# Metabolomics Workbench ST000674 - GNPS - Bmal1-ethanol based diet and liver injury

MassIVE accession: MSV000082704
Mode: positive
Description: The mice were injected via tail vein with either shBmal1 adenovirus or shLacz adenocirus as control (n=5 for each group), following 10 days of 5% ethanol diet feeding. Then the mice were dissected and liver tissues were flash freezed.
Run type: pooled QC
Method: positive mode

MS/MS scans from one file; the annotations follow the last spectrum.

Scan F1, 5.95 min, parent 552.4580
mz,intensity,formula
337.2741,100,C21H37O3+
517.4252,59,C33H57O4+ (H2O + NH3 lost)
552.4618,54,C33H62NO5+ (precursor)
255.1955,23,C15H27O3+
535.4343,21,C33H59O5+ (NH3 lost)
257.2130,6,C15H29O3+
Scan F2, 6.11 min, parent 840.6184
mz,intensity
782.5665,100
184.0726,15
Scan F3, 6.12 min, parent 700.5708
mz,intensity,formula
682.5592,100,C40H76NO7+ (H2O lost)
520.5079,63,C34H66NO2+
264.2682,48,C18H34N+
700.5700,31,C40H78NO8+ (precursor)
502.4982,18,C34H64NO+
538.5186,8,C34H68NO3+
282.2792,6,C18H36NO+
252.2680,5,C17H34N+
504.5128,4,C34H66NO+
Scan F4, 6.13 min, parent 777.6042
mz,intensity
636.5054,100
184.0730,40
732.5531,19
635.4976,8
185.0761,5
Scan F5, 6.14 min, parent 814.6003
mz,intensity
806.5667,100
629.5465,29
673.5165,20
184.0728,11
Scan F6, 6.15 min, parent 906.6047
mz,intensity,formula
629.5514,100,C41H73O4+
806.5665,46,
906.6082,24,C47H89NO13P+ (precursor)
889.5673,12,
184.0736,9,C5H15NO4P+
341.3052,7,C21H41O3+
Scan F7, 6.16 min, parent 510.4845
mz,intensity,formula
492.4777,100,C32H62NO2+ (H2O lost)
264.2685,47,C18H34N+
236.2389,39,C16H30N+
510.4825,14,
282.2805,7,C18H36NO+
474.4636,6,
462.4658,5,C31H60NO+ (CH4O2 lost)
252.2685,4,C17H34N+
Scan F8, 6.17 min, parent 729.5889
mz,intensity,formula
729.5847,100,C41H82N2O6P+ (precursor)
184.0728,42,C5H15NO4P+
588.5040,17,
711.5782,2,C41H80N2O5P+ (H2O lost)
Scan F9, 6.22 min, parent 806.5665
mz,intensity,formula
806.5656,100,C46H81NO8P+ (precursor)
184.0728,28,C5H15NO4P+
803.9879,4,
125.0002,3,C2H6O4P+
496.3396,2,C24H51NO7P+
86.0983,1,
184.9620,1,
184.8566,1,
185.1681,1,
Scan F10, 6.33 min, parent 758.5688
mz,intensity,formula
758.5637,100,C42H81NO8P+ (precursor)
184.0722,30,C9H12O4+•
756.1412,4,
125.0000,4,C2H6O4P+
496.3386,2,C24H51NO7P+
184.8569,2,
184.9610,2,
185.1674,2,
86.0983,2,
Scan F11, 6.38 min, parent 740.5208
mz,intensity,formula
599.5007,100,C39H67O4+
740.5193,28,C41H75NO8P+ (precursor)
313.2735,19,C19H37O3+
Scan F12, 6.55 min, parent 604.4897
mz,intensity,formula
604.4968,100,C37H66NO5+ (precursor)
337.2745,59,C21H37O3+
587.4680,32,C37H63O5+ (NH3 lost)
569.4547,29,C37H61O4+ (H2O + NH3 lost)
283.2276,26,C17H31O3+
361.2729,24,C23H37O3+
339.2890,20,C21H39O3+
307.2291,6,C19H31O3+
287.2356,6,
269.2269,5,C20H29+
233.1964,4,
311.2573,3,C19H35O3+
191.1796,3,C14H23+
203.1790,3,C15H23+
495.4236,3,C34H55O2+
285.2292,3,
285.2475,2,
305.2122,2,C19H29O3+
Scan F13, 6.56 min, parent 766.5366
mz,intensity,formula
625.5172,100,
766.5356,35,C43H77NO8P+ (precursor)
339.2900,16,C21H39O3+
Scan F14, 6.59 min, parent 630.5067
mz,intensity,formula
630.5072,100,C39H68NO5+ (precursor)
613.4831,51,C39H65O5+ (NH3 lost)
337.2736,41,C21H37O3+
311.2578,35,C19H35O3+
335.2574,30,C21H35O3+
595.4716,30,C39H63O4+ (H2O + NH3 lost)
333.2383,10,
359.2627,7,
309.2372,5,
259.2035,5,
241.1956,4,C18H25+
243.2132,4,
175.1488,4,C13H19+
147.1147,4,
283.2164,4,
135.1153,3,
121.1002,3,
173.1351,3,
261.2195,3,
521.4315,3,
201.1642,2,C15H21+
161.1287,2,
361.2722,2,C23H37O3+
199.1502,2,
285.2143,2,
163.1470,2,
187.1503,2,
Scan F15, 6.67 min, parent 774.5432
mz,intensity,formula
774.5479,100,C45H77NO7P+ (precursor)
385.2733,69,
390.2764,37,C20H41NO4P+
633.5229,21,
184.0730,12,C5H15NO4P+
508.2808,5,C27H43NO6P+
756.5286,3,
185.0757,3,
Scan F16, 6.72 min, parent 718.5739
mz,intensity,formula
718.5678,100,C40H81NO7P+ (precursor)
184.0725,28,C5H15NO4P+
577.5136,17,
603.5305,2,
575.4911,1,
Scan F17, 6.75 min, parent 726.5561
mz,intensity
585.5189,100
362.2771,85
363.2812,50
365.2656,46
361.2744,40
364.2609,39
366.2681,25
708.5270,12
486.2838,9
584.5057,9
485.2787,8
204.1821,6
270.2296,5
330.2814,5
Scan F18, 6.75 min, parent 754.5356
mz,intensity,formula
613.5172,100,C40H69O4+
754.5370,72,C42H77NO8P+ (precursor)
327.2887,12,C20H39O3+

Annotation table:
F1 (552.4580): Lipid: DG 12:1_18:2 (C33H58O5, [M+NH4]+). Double-bond positions are not determined.
F2 (840.6184): Not annotated.
F3 (700.5708): Lipid: HexCer 18:1;O2/16:0 (C40H77NO8, [M+H]+).
F4 (777.6042): Not annotated.
F5 (814.6003): Unassigned.
F6 (906.6047): The ion is C47H89NO13P+. Likely class: Glycerophospholipids.
F7 (510.4845): Fragments are those of a ceramide. Mass fits Cer 32:1;O2, C32H63NO3, as [M+H]+.
F8 (729.5889): Lipid: SM 36:2;O2 (C41H81N2O6P, [M+H]+). Only the total of carbons and double bonds is known.
F9 (806.5665): [M+H]+ of PC 38:6, C46H80NO8P (rule-based lipid annotation).
F10 (758.5688): [M+H]+ of PC 34:2, C42H80NO8P (rule-based lipid annotation). Only the total of carbons and double bonds is known.
F11 (740.5208): Lipid: PE 36:4 (C41H74NO8P, [M+H]+). Only the total of carbons and double bonds is known.
F12 (604.4897): Lipid: DG 34:5 (C37H62O5, [M+NH4]+). Only the total of carbons and double bonds is known.
F13 (766.5366): Level 3: PE 38:5 | C43H76NO8P | [M+H]+.
F14 (630.5067): Fragments are those of a diacylglycerol. Mass fits DG 36:6, C39H64O5, as [M+NH4]+.
F15 (774.5432): The ion is C45H77NO7P+. Likely class: Glycerophospholipids. (p = 1.00)
F16 (718.5739): ether phosphatidylcholine; PC O-32:1; C40H80NO7P; [M+H]+. Sum composition; the individual chains are not resolved.
F17 (726.5561): Not annotated.
F18 (754.5356): The ion is C42H77NO8P+. Likely class: Glycerophospholipids. (p = 1.00)
